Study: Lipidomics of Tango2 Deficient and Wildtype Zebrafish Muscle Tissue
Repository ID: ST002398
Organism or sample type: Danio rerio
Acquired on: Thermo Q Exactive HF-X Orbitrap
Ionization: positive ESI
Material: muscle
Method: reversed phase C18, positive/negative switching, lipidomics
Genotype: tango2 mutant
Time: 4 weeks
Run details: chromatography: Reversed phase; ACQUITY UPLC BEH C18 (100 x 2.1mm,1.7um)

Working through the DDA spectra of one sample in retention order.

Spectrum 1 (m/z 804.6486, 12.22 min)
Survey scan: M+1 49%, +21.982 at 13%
	(86.0971, 6) = C5H12N+
	(184.0737, 100) = C5H15NO4P+
ID: Likely formula C45H90NO8P ([M+H]+, ion C45H91NO8P+). Class: Glycerophospholipids.

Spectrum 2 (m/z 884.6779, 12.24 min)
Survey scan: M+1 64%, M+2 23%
	(67.0549, 49) = C5H7+
	(79.0550, 60) = C6H7+
	(81.0708, 51) = C6H9+
	(91.0548, 100) = C7H7+
	(93.0705, 54) = C7H9+
	(95.0862, 63) = C7H11+
	(105.0703, 65) = C8H9+
	(107.0857, 39) = C8H11+
	(119.0860, 85) = C9H11+
	(121.1017, 53) = C9H13+
	(133.1014, 64) = C10H13+
	(159.1173, 37) = C12H15+
	(161.1328, 97) = C12H17+
	(591.4394, 49)
ID: [M+NH4]+ of TG 54:12, C57H86O6 (rule-based lipid annotation). Only the total of carbons and double bonds is known.

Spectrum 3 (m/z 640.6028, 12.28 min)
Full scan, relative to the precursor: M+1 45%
	(60.0452, 58)
	(81.0706, 72) = C6H9+
	(95.0861, 47) = C7H11+
	(105.0704, 22) = C8H9+
	(109.1018, 20) = C8H13+
	(131.0859, 21) = C10H11+
	(145.1014, 29) = C11H13+
	(159.1172, 30) = C12H15+
	(173.1331, 22) = C13H17+
	(257.2268, 85) = C19H29+
	(274.2535, 100) = C19H32N+
	(275.2383, 30) = C19H31O+
	(292.2639, 61) = C19H34NO+
	(622.6092, 33)
ID: Precursor ion composition C43H78NO2+; no structure assigned.

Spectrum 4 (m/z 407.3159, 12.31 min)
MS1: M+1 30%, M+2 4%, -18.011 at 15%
	(69.0706, 5) = C5H9+
	(81.0706, 6) = C6H9+
	(95.0861, 8) = C7H11+
	(107.0860, 10) = C8H11+
	(121.1016, 11) = C9H13+
	(149.1325, 6) = C11H17+
	(167.1435, 4) = C11H19O+
	(177.1642, 10) = C13H21+
	(179.1431, 10) = C12H19O+
	(277.2165, 5) = C18H29O2+
	(333.2791, 48) = C22H37O2+
	(351.2897, 18) = C22H39O3+
	(389.3045, 9)
	(407.3162, 100) = C25H43O4+ precursor
ID: The ion is C25H43O4+. May be an in-source fragment.

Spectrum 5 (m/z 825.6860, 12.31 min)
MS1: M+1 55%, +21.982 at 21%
	(86.0970, 6) = C5H12N+
	(184.0736, 100) = C5H15NO4P+
	(215.0395, 3)
ID: The ion is C48H94N2O6P+.

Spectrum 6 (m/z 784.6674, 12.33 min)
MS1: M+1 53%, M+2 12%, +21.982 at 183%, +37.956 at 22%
	(57.0706, 4)
	(71.0863, 4)
	(86.0970, 6)
	(125.0003, 3)
	(125.0964, 4) = C8H13O+
	(184.0736, 100)
	(185.0767, 3)
	(227.1280, 10) = C12H19O4+
	(252.2684, 4)
	(264.2689, 55) = C18H34N+
	(282.2791, 5)
	(483.3709, 5) = C28H51O6+
	(511.3968, 4)
	(579.5360, 5) = C37H71O4+
ID: [M+H]+ of HexCer 18:1;O2/22:0, C46H89NO8 (rule-based lipid annotation).

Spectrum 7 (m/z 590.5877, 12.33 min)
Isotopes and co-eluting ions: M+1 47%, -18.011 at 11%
	(238.2531, 11) = C16H32N+
	(250.2532, 100) = C17H32N+
	(268.2637, 16) = C17H34NO+
	(340.3575, 3)
	(590.5903, 6) = C39H76NO2+ precursor
ID: The ion is C39H76NO2+.

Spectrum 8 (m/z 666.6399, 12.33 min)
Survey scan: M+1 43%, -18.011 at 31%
	(60.0451, 100) = C2H6NO+
	(95.0859, 12) = C7H11+
	(264.2685, 12)
	(266.2842, 17) = C18H36N+
	(278.2846, 45) = C19H36N+
	(279.2689, 22) = C19H35O+
	(282.2792, 15) = C18H36NO+
	(284.2947, 13) = C18H38NO+
	(296.2949, 73) = C19H38NO+
	(300.2912, 10) = C18H38NO2+
	(314.3056, 34) = C19H40NO2+
	(385.3297, 12)
	(648.6299, 43) = C42H82NO3+
	(666.6390, 97) = C42H84NO4+ precursor
ID: The ion is C42H84NO4+.
